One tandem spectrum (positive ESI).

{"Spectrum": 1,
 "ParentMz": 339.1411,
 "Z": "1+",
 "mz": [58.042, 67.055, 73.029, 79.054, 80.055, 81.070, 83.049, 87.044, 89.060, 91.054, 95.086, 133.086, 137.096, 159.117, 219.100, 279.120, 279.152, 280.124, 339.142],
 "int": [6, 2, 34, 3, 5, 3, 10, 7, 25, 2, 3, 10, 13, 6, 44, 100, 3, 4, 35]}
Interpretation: Ion C15H24NaO7+, likely [M+Na]+ of C15H24O7; structure open. (p = 0.94). Elutes at 4.4 min.
Assigned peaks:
339.142 C15H24NaO7+ precursor
279.120 C13H20NaO5+ (loss of C2H4O2)
219.100 C11H16NaO3+
159.117 C12H15+
137.096 C9H13O+
89.060 C4H9O2+
87.044 C4H7O2+
83.049 C5H7O+
73.029 C3H5O2+

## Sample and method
MS platform: Q Exactive
Study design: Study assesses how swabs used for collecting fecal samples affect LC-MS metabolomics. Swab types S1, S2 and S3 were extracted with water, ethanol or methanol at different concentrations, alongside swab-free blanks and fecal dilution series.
Run type: blank
Method: C18 RP-UHPLC Q Exactive positive
Dataset: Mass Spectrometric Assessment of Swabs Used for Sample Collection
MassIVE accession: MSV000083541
